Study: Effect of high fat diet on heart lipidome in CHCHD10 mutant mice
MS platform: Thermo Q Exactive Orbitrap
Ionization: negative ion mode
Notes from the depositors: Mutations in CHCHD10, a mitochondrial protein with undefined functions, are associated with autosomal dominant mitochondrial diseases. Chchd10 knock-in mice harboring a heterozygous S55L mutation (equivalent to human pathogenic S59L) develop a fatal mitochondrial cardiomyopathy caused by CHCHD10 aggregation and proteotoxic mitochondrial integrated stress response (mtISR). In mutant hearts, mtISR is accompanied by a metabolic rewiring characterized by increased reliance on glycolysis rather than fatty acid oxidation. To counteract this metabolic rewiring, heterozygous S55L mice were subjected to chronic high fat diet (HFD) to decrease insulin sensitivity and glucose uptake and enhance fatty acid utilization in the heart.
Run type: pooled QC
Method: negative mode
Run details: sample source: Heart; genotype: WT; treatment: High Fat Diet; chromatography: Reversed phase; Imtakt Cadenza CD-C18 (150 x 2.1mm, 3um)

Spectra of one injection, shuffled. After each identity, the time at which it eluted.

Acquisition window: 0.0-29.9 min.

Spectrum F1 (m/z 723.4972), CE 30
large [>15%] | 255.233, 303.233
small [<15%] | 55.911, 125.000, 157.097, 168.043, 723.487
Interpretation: Ion C41H72O8P-, likely [M-H]- of C41H73O8P; structure open. It comes off at 16.61 min.
Annotated peaks: m/z 125.000 C2H6O4P- | m/z 168.043 C8H8O4-• | m/z 255.233 C16H31O2- | m/z 303.233 C20H31O2-
Possible structures for C41H73O8P [M-H]- (probability): CCCCCC=CCC=CCC=CCC=CCCCC(=O)OC(COC(=O)CCCCCCCCCCCCCCC)COP(=O)(O)OCC 0.45 | CCC=CCC=CCC=CCCCCCCCC(=O)OC(COC(=O)CCCCCCCC=CCCCCCCCC)COP(=O)(O)OCC 0.12 | something else 0.43

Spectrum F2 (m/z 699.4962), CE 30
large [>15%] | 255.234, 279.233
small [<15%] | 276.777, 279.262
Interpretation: Ion C39H72O8P-, likely [M-H]- of C39H73O8P; structure open. Class: Glycerophospholipids. It comes off at 17.03 min.
Annotated peaks: m/z 255.234 C16H31O2- | m/z 279.233 C18H31O2-
Possible structures for C39H73O8P [M-H]- (probability): CCCCCC=CCC=CCCCCCCCC(=O)OCC(COP(=O)(O)OCC)OC(=O)CCCCCCCCCCCCCCC 0.30 | 1-palmitoyl-2-linoleoyl-glycero-3-phosphoethanol, CCCCCC=CCC=CCCCCCCCC(=O)OC(COC(=O)CCCCCCCCCCCCCCC)COP(=O)(O)OCC 0.29 | CCCCC=CCC=CCCCCCCCC(=O)OC(COC(=O)CCCCCCCCCCCCCCCC)COP(=O)(O)OCC 0.06 | CCCCCC=CCC=CCCCCCCCC(=O)OC(COC(=O)C(C)CCCCCCCCCCCCC)COP(=O)(O)OCC 0.05 | something else 0.30

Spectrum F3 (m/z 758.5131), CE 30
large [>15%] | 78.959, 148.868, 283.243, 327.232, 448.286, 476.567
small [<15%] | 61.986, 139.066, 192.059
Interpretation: Ion formula C44H73NO7P-; adduct and structure open. Class: Glycerophospholipids. It comes off at 16.88 min.
Annotated peaks: m/z 78.959 O3P- | m/z 283.243 C21H31- | m/z 327.232 C22H31O2- | m/z 448.286 C29H38NO3-

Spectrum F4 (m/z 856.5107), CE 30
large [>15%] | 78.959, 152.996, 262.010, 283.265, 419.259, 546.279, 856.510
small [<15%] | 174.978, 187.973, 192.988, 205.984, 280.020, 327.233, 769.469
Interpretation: Ion formula C46H76NNaO10P-; adduct and structure open. Another ion of the same compound would help confirm this. It comes off at 16.53 min.
Annotated peaks: m/z 78.959 O3P- | m/z 174.978 C3H5NaO5P- | m/z 187.973 C3H4NNaO5P- | m/z 192.988 C3H7NaO6P- | m/z 205.984 C3H6NNaO6P- | m/z 262.010 C6H10NNaO7P- | m/z 280.020 C6H12NNaO8P- | m/z 283.265 C18H35O2- | m/z 327.233 C22H31O2- | m/z 419.259 C28H35O3- | m/z 856.510 C46H76NNaO10P- precursor

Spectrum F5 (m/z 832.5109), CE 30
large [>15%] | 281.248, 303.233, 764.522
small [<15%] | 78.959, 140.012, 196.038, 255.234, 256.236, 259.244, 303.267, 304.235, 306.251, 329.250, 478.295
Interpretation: Lipid PE 38:5 (C43H76NO8P, [M-H+HCOONa]-); chains and positions are not fixed. Another ion of the same compound would help confirm this. It comes off at 17.48 min.
Annotated peaks: m/z 281.248 C18H33O2- | m/z 303.233 C20H31O2- | m/z 303.267 C19H36NaO-

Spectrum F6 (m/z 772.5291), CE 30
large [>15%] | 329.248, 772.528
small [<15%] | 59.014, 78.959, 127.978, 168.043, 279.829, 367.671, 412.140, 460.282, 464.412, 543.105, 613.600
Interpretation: Ion C45H75NO7P-, likely [M-H]- of C45H76NO7P; structure open. Class: Glycerophospholipids. It comes off at 16.92 min.
Annotated peaks: m/z 59.014 C2H3O2- | m/z 78.959 O3P- | m/z 168.043 C4H11NO4P- | m/z 329.248 C22H33O2- | m/z 464.412 C29H54NO3- | m/z 772.528 C45H75NO7P- precursor

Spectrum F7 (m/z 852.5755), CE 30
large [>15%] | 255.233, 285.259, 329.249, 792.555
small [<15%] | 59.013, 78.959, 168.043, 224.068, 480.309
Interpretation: [M+HCOO]- of PC 16:0_22:5, C46H82NO8P (rule-based lipid annotation). Chain lengths come from the fragments; sn-positions and double-bond positions are open. It comes off at 17.43 min.
Annotated peaks: m/z 59.013 C2H3O2- | m/z 78.959 O3P- | m/z 168.043 C4H11NO4P- | m/z 224.068 C7H15NO5P- | m/z 255.233 C16H31O2- | m/z 285.259 C21H33- | m/z 329.249 C22H33O2- | m/z 480.309 C23H47NO7P- | m/z 792.555 C45H79NO8P- (loss of C2H4O2)

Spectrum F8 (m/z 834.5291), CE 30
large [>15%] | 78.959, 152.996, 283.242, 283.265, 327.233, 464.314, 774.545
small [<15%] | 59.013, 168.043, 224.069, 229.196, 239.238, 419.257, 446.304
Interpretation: Ion formula C46H77NO10P-; adduct and structure open. It comes off at 17.02 min.
Annotated peaks: m/z 59.013 C2H3O2- | m/z 78.959 O3P- | m/z 152.996 C3H6O5P- | m/z 168.043 C4H11NO4P- | m/z 224.069 C7H15NO5P- | m/z 229.196 C17H25- | m/z 239.238 C16H31O- | m/z 283.242 C21H31- | m/z 283.265 C18H35O2- | m/z 327.233 C22H31O2- | m/z 419.257 C21H40O6P- | m/z 446.304 C23H45NO5P- | m/z 464.314 C23H47NO6P-

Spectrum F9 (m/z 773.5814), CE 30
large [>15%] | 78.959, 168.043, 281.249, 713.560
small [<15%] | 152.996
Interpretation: Ion C42H82N2O8P-, likely [M+HCOO]- of C41H81N2O6P; structure open. It comes off at 17.11 min.
Annotated peaks: m/z 78.959 O3P- | m/z 152.996 C3H6O5P- | m/z 168.043 C4H11NO4P- | m/z 281.249 C18H33O2- | m/z 713.560 C40H78N2O6P- (loss of C2H4O2)

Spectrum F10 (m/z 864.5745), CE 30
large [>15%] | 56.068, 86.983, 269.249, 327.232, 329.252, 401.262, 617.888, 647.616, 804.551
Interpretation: Lipid: PC 17:0_22:6 (C47H82NO8P, [M+HCOO]-). It comes off at 16.70 min.
Annotated peaks: m/z 269.249 C17H33O2-

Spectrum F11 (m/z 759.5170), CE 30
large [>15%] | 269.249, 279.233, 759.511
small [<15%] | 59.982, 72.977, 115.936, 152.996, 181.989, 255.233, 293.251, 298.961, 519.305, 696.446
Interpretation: Head-group and chain ions give phosphatidylglycerol (or its isomer BMP): PG 17:0_18:2, C41H77O10P, [M-H]-. It comes off at 16.59 min.
Annotated peaks: m/z 152.996 C3H6O5P- | m/z 255.233 C16H31O2- | m/z 269.249 C17H33O2- | m/z 279.233 C18H31O2- | m/z 759.511 C41H76O10P- precursor

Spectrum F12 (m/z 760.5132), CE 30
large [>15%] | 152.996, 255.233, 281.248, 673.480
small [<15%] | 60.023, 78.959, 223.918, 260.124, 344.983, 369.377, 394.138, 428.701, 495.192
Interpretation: [M-H]- of PS 16:0_18:1, C40H76NO10P (rule-based lipid annotation). Chain lengths come from the fragments; sn-positions and double-bond positions are open. It comes off at 16.86 min.
Annotated peaks: m/z 78.959 O3P- | m/z 152.996 C3H6O5P- | m/z 255.233 C16H31O2- | m/z 281.248 C18H33O2- | m/z 673.480 C37H70O8P- (loss of C3H5NO2)

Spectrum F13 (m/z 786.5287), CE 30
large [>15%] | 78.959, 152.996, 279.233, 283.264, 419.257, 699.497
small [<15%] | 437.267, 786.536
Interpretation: Level 3: PS 18:0_18:2 | C42H78NO10P | [M-H]-. It comes off at 17.31 min.
Annotated peaks: m/z 78.959 O3P- | m/z 152.996 C3H6O5P- | m/z 279.233 C18H31O2- | m/z 283.264 C18H35O2- | m/z 419.257 C21H40O6P- | m/z 437.267 C21H42O7P- | m/z 699.497 C39H72O8P- (loss of C3H5NO2) | m/z 786.536 C42H77NO10P- precursor

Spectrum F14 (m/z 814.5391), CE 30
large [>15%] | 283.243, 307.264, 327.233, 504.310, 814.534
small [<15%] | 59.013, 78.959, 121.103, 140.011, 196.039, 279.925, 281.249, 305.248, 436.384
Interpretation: Level 3: PE 20:2_22:6 | C47H78NO8P | [M-H]-. Double-bond positions are not determined. It comes off at 17.26 min.
Annotated peaks: m/z 78.959 O3P- | m/z 140.011 C2H7NO4P- | m/z 196.039 C5H11NO5P- | m/z 283.243 C21H31- | m/z 305.248 C20H33O2- | m/z 307.264 C20H35O2- | m/z 327.233 C22H31O2- | m/z 814.534 C47H77NO8P- precursor

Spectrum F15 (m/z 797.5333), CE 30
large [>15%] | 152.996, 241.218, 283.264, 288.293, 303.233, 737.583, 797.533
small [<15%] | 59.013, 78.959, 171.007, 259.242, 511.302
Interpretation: phosphatidylglycerol (or its isomer BMP); PG 18:0_20:4; C44H79O10P; [M-H]-. Chain lengths come from the fragments; sn-positions and double-bond positions are open. It comes off at 17.31 min.
Annotated peaks: m/z 59.013 C2H3O2- | m/z 78.959 O3P- | m/z 152.996 C3H6O5P- | m/z 171.007 C3H8O6P- | m/z 241.218 C15H29O2- | m/z 259.242 C19H31- | m/z 283.264 C18H35O2- | m/z 303.233 C20H31O2- | m/z 797.533 C44H78O10P- precursor

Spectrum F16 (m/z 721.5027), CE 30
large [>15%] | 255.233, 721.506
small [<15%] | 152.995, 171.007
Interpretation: [M-H]- of PG 16:0_16:0, C38H75O10P (rule-based lipid annotation). The spectrum gives chain length, not branching or attachment site. It comes off at 17.09 min.
Annotated peaks: m/z 152.995 C3H6O5P- | m/z 255.233 C16H31O2- | m/z 721.506 C38H74O10P- precursor

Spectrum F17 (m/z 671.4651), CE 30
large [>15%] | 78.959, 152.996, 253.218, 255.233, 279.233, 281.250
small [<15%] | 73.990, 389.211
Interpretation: Head-group and chain ions give phosphatidic acid: PA 16:0_18:2, C37H69O8P, [M-H]-. It comes off at 16.49 min.
Annotated peaks: m/z 78.959 O3P- | m/z 152.996 C3H6O5P- | m/z 253.218 C16H29O2- | m/z 255.233 C16H31O2- | m/z 279.233 C18H31O2-

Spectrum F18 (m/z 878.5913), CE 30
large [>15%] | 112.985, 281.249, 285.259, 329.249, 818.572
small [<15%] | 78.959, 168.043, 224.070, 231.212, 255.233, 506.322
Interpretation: [M+HCOO]- of PC 18:1_22:5, C48H84NO8P (rule-based lipid annotation). Chain lengths come from the fragments; sn-positions and double-bond positions are open. It comes off at 17.48 min.
Annotated peaks: m/z 78.959 O3P- | m/z 168.043 C4H11NO4P- | m/z 224.070 C7H15NO5P- | m/z 231.212 C17H27- | m/z 255.233 C16H31O2- | m/z 281.249 C18H33O2- | m/z 285.259 C21H33- | m/z 329.249 C22H33O2- | m/z 818.572 C47H81NO8P- (loss of C2H4O2)

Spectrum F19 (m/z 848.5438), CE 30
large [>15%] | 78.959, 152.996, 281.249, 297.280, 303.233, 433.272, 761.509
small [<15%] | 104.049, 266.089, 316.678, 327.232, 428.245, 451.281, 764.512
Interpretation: [M-H]- of PS 19:0_22:6, C47H80NO10P (rule-based lipid annotation). Double-bond positions are not determined. It comes off at 17.40 min.
Annotated peaks: m/z 78.959 O3P- | m/z 152.996 C3H6O5P- | m/z 281.249 C18H33O2- | m/z 297.280 C19H37O2- | m/z 303.233 C20H31O2- | m/z 327.232 C22H31O2- | m/z 428.245 C25H34NO5- | m/z 433.272 C22H42O6P-

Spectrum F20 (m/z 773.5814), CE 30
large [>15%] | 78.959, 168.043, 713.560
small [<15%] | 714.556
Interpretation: Level 3: SM 36:2;O2 | C41H81N2O6P | [M+HCOO]-. Only the total of carbons and double bonds is known. It comes off at 16.73 min.
Annotated peaks: m/z 78.959 O3P- | m/z 168.043 C4H11NO4P- | m/z 713.560 C40H78N2O6P- (loss of C2H4O2)

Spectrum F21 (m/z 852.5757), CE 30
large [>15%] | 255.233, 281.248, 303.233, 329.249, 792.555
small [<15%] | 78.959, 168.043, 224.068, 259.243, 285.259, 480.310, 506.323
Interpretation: Lipid: PC 38:5 (C46H82NO8P, [M+HCOO]-). Sum composition; the individual chains are not resolved. It comes off at 16.69 min.
Annotated peaks: m/z 78.959 O3P- | m/z 168.043 C4H11NO4P- | m/z 224.068 C7H15NO5P- | m/z 255.233 C16H31O2- | m/z 259.243 C19H31- | m/z 281.248 C18H33O2- | m/z 285.259 C21H33- | m/z 303.233 C20H31O2- | m/z 329.249 C22H33O2- | m/z 480.310 C23H47NO7P- | m/z 792.555 C45H79NO8P- (loss of C2H4O2)

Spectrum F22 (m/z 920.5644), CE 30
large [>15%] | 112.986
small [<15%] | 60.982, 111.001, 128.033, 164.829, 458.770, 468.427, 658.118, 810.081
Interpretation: Ion formula C48H84NNaO12P-; adduct and structure open. Another ion of the same compound would help confirm this. It comes off at 17.30 min.
Annotated peaks: m/z 112.986 C2H2NaO4- | m/z 128.033 C3H7NNaO3-

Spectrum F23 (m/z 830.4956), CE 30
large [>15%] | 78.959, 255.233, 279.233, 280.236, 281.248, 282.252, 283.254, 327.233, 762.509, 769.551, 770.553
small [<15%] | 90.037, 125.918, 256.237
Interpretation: Lipid PE 38:6 (C43H74NO8P, [M-H+HCOONa]-); chains and positions are not fixed. Another ion of the same compound would help confirm this. It comes off at 16.89 min.
Annotated peaks: m/z 78.959 O3P- | m/z 255.233 C16H31O2- | m/z 279.233 C18H31O2- | m/z 281.248 C18H33O2- | m/z 327.233 C22H31O2- | m/z 762.509 C43H73NO8P- (loss of CHNaO2)

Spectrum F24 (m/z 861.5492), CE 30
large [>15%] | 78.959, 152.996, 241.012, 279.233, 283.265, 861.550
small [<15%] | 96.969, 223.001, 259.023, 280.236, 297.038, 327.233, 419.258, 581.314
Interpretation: phosphatidylinositol; PI 18:0_18:2; C45H83O13P; [M-H]-. Chain lengths come from the fragments; sn-positions and double-bond positions are open. It comes off at 17.07 min.
Annotated peaks: m/z 78.959 O3P- | m/z 96.969 H2O4P- | m/z 152.996 C3H6O5P- | m/z 223.001 C6H8O7P- | m/z 241.012 C6H10O8P- | m/z 259.023 C6H12O9P- | m/z 279.233 C18H31O2- | m/z 283.265 C18H35O2- | m/z 297.038 C9H14O9P- | m/z 327.233 C22H31O2- | m/z 419.258 C21H40O6P- | m/z 861.550 C45H82O13P- precursor

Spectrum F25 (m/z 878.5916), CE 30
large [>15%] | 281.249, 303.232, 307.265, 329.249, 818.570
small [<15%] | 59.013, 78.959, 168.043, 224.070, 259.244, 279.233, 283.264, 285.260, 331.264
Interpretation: Lipid: PC 40:6 (C48H84NO8P, [M+HCOO]-). It comes off at 16.93 min.
Annotated peaks: m/z 59.013 C2H3O2- | m/z 78.959 O3P- | m/z 168.043 C4H11NO4P- | m/z 224.070 C7H15NO5P- | m/z 279.233 C18H31O2- | m/z 281.249 C18H33O2- | m/z 283.264 C18H35O2- | m/z 303.232 C20H31O2- | m/z 307.265 C20H35O2- | m/z 329.249 C22H33O2- | m/z 331.264 C22H35O2- | m/z 818.570 C47H81NO8P- (loss of C2H4O2)

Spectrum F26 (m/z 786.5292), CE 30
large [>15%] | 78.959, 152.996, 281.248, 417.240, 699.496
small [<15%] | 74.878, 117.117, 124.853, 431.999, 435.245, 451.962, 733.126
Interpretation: Lipid: PS 18:1_18:1 (C42H78NO10P, [M-H]-). Chain lengths come from the fragments; sn-positions and double-bond positions are open. It comes off at 16.94 min.
Annotated peaks: m/z 78.959 O3P- | m/z 152.996 C3H6O5P- | m/z 281.248 C18H33O2- | m/z 417.240 C21H38O6P- | m/z 699.496 C39H72O8P- (loss of C3H5NO2)

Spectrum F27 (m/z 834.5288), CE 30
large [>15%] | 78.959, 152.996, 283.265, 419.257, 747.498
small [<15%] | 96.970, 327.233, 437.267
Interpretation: Head-group and chain ions give phosphatidylserine: PS 18:0_22:6, C46H78NO10P, [M-H]-. Double-bond positions are not determined. It comes off at 16.48 min.
Annotated peaks: m/z 78.959 O3P- | m/z 96.970 H2O4P- | m/z 152.996 C3H6O5P- | m/z 283.265 C18H35O2- | m/z 327.233 C22H31O2- | m/z 419.257 C21H40O6P- | m/z 437.267 C21H42O7P- | m/z 747.498 C43H72O8P- (loss of C3H5NO2)
